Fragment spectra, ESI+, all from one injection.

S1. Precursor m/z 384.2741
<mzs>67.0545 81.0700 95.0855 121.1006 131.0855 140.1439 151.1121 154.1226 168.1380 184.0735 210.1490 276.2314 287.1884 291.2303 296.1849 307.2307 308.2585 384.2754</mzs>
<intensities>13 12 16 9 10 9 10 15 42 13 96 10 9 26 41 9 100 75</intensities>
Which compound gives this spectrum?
Composition C21H38NO5+; not identified further. Eluted at 6.7 min.
Peak formulas, by exact mass: 67.0545 C5H7+; 81.0700 C6H9+; 95.0855 C7H11+; 121.1006 C9H13+; 131.0855 C10H11+; 140.1439 C9H18N+; 151.1121 C10H15O+; 154.1226 C9H16NO+; 168.1380 C10H18NO+; 184.0735 C9H12O4+•; 210.1490 C12H20NO2+; 276.2314 C18H30NO+; 296.1849 C16H26NO4+ loss of C5H12O; 308.2585 C19H34NO2+ loss of C2H4O3; 384.2754 C21H38NO5+ precursor

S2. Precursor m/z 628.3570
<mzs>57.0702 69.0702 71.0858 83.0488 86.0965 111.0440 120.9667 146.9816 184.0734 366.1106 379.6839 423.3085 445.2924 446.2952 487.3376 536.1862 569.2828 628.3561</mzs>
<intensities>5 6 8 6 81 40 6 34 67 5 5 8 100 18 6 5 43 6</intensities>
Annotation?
Composition C30H56NNaO9P+; not identified further. Likely class: Glycerophospholipids. Eluted at 6.8 min.
Peak formulas, by exact mass: 57.0702 C4H9+; 69.0702 C5H9+; 71.0858 C5H11+; 83.0488 C5H7O+; 86.0965 C5H12N+; 111.0440 C6H7O2+; 146.9816 C2H5NaO4P+; 423.3085 C23H44NaO5+; 487.3376 C28H48NaO5+; 569.2828 C27H47NaO9P+ loss of C3H9N; 628.3561 C30H56NNaO9P+ precursor

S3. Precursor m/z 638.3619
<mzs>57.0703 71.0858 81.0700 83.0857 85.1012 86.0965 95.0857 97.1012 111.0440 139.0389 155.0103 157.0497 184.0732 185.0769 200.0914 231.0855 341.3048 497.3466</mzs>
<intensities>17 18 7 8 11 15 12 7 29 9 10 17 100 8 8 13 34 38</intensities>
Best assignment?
Composition C30H57NO11P+; not identified further. Eluted at 7.0 min.
Peak formulas, by exact mass: 57.0703 C4H9+; 71.0858 C5H11+; 81.0700 C6H9+; 83.0857 C6H11+; 85.1012 C6H13+; 86.0965 C5H12N+; 95.0857 C7H11+; 97.1012 C7H13+; 111.0440 C6H7O2+; 139.0389 C7H7O3+; 155.0103 C3H8O5P+; 157.0497 C7H9O4+; 184.0732 C5H15NO4P+; 200.0914 C9H14NO4+; 231.0855 C10H15O6+; 341.3048 C21H41O3+; 497.3466 C28H49O7+

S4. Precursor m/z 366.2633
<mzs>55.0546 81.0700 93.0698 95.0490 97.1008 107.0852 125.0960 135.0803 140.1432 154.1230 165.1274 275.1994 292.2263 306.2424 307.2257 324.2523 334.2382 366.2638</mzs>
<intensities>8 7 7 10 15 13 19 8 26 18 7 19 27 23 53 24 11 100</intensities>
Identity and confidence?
Composition C21H36NO4+; not identified further. Eluted at 7.0 min.
Peak formulas, by exact mass: 55.0546 C4H7+; 81.0700 C6H9+; 93.0698 C7H9+; 95.0490 C6H7O+; 97.1008 C7H13+; 107.0852 C8H11+; 125.0960 C8H13O+; 135.0803 C9H11O+; 140.1432 C9H18N+; 154.1230 C9H16NO+; 165.1274 C11H17O+; 275.1994 C18H27O2+ loss of C3H9NO2; 292.2263 C18H30NO2+ loss of C3H6O2; 306.2424 C19H32NO2+ loss of C2H4O2; 307.2257 C19H31O3+ loss of C2H5NO; 324.2523 C19H34NO3+ loss of C2H2O; 334.2382 C20H32NO3+ loss of CH4O; 366.2638 C21H36NO4+ precursor

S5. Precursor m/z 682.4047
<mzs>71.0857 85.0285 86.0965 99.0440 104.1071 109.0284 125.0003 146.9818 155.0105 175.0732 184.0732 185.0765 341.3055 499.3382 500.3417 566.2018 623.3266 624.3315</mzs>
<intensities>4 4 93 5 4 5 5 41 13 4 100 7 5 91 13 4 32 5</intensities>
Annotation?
Composition C34H62NNaO9P+; not identified further. Eluted at 7.1 min.
Peak formulas, by exact mass: 71.0857 C5H11+; 85.0285 C4H5O2+; 86.0965 C5H12N+; 99.0440 C5H7O2+; 104.1071 C5H14NO+; 109.0284 C6H5O2+; 146.9818 C2H5NaO4P+; 175.0732 C9H12NaO2+; 341.3055 C21H41O3+

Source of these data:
Sample origin: Mus musculus
MS platform: Q Exactive
Preparation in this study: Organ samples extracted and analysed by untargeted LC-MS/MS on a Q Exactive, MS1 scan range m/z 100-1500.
Sex: female
Study: ABX 3D Mouse Plates 22-28
Repository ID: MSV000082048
